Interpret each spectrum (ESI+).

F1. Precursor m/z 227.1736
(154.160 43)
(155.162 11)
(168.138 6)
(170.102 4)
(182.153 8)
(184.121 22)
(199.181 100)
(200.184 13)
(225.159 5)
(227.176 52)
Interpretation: Ion C12H23N2O2+, likely [M+H]+ of C12H22N2O2; structure open. Likely class: Carboxylic acids and derivatives. Elutes at 5.7 min.
Structure candidates for C12H22N2O2 [M+H]+, most likely first: Cyclo(L-leucyl-leucyl), CC(C)CC1NC(=O)C(CC(C)C)NC1=O (0.27); Cyclo-(Leu-Ile), CCC(C)C1N=C(O)C(CC(C)C)N=C1O (0.14); cyclo(L-isoleucyl-isoleucyl), CCC(C)C1NC(=O)C(C(C)CC)NC1=O (0.07); other (0.52)
Peak assignments: 154.160 = C10H20N+ (loss of C2H3NO2); 168.138 = C10H18NO+ (loss of C2H5NO); 182.153 = C11H20NO+ (loss of CH3NO); 199.181 = C11H23N2O+ (loss of CO); 227.176 = C12H23N2O2+ precursor

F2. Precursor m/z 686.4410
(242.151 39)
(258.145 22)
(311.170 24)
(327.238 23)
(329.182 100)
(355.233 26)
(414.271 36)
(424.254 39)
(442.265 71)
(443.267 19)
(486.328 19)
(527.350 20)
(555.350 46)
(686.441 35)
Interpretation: Ion C32H60N7O9+, likely [M+H]+ of C32H59N7O9; structure open. Likely class: Carboxylic acids and derivatives. Elutes at 6.4 min.
Peak assignments: 242.151 = C11H20N3O3+; 327.238 = C16H31N4O3+; 686.441 = C32H60N7O9+ precursor

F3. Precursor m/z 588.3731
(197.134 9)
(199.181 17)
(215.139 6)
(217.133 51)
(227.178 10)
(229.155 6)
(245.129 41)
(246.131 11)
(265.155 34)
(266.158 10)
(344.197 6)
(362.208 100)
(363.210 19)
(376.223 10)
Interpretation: Ion C31H50N5O6+, likely [M+H]+ of C31H49N5O6; structure open. Likely class: Polypeptides. Elutes at 6.4 min.
Structure candidates for C31H49N5O6 [M+H]+, most likely first: CC(C)CC(N)C(=O)NC(CC(C)C)C(=O)N1CCCC1C(=O)NC(Cc1ccccc1)C(=O)NC(C(=O)O)C(C)C (in silico) (0.07); CCC(C)C(N)C(=O)NC(C(=O)N1CCCC1C(=O)NC(Cc1ccccc1)C(=O)NC(C(=O)O)C(C)C)C(C)CC (in silico) (0.04); other (0.89)
Peak assignments: 197.134 = C15H17+; 199.181 = C11H23N2O+; 215.139 = C10H19N2O3+; 217.133 = C13H17N2O+; 227.178 = C17H23+; 229.155 = C11H21N2O3+; 245.129 = C14H17N2O2+; 265.155 = C14H21N2O3+; 344.197 = C19H26N3O3+; 362.208 = C19H28N3O4+; 376.223 = C20H30N3O4+

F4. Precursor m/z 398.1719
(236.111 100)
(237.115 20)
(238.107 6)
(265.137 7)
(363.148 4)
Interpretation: C18H27N3O5S, seen as [M+H]+; assigned to CCCCCCCc1nc(CCC(=O)N=CC(=O)NC(CO)C(=O)O)cs1. Likely class: Carboxylic acids and derivatives. Elutes at 9.0 min.
Structure candidates for C18H27N3O5S [M+H]+, most likely first: CCCCCCCc1nc(CCC(=O)N=CC(=O)NC(CO)C(=O)O)cs1 (1.00); other (0.00)
Peak assignments: 236.111 = C13H18NOS+; 238.107 = C12H16NO4+; 265.137 = C14H21N2OS+

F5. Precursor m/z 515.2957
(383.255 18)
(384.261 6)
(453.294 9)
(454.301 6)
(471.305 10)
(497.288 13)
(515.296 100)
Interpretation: Ion C28H44NaO7+, likely [M+Na]+ of C28H44O7; structure open. Elutes at 10.8 min.
Peak assignments: 383.255 = C23H36NaO3+; 471.305 = C27H44NaO5+ (loss of CO2); 497.288 = C28H42NaO6+ (loss of H2O); 515.296 = C28H44NaO7+ precursor

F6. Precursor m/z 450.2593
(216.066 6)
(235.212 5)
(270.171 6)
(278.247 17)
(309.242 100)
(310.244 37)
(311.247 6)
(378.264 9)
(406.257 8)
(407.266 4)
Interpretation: [M+H]+ of LPE 16:2, C21H40NO7P (rule-based lipid annotation). Double-bond position and branching are not determined. Elutes at 11.0 min.
Peak assignments: 216.066 = C12H10NO3+; 270.171 = C14H24NO4+; 278.247 = C18H32NO+; 309.242 = C19H33O3+

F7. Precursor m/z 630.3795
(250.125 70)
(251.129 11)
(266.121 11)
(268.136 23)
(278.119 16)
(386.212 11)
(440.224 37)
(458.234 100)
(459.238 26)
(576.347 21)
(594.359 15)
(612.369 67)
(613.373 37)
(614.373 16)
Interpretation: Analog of Thuggacin A (CC=C(C)C=C(C)C(O)C(C)C(O)C(O)C1CC=CC=CC(O)CC(O)C(C)c2nc(cs2)C=C(CCCCCC)C(=O)O1); mass difference -1.9793, +CH2 -O. (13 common, 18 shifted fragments) So [M+H]+ of C36H55NO6S. The link is tentative. Elutes at 14.9 min.
Peak assignments: 250.125 = C14H20NOS+; 266.121 = C14H20NO2S+; 268.136 = C14H22NO2S+; 440.224 = C26H34NO3S+; 458.234 = C26H36NO4S+; 594.359 = C36H52NO4S+ (loss of 2 H2O); 612.369 = C36H54NO5S+ (loss of H2O)

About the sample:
Organism or sample type: Sorangium cellulosum
Acquired on: maXis 4G
Sample: strain: So ceGT47; medium: P medium; extract: culture extract; method: SPL-MS2
Dataset: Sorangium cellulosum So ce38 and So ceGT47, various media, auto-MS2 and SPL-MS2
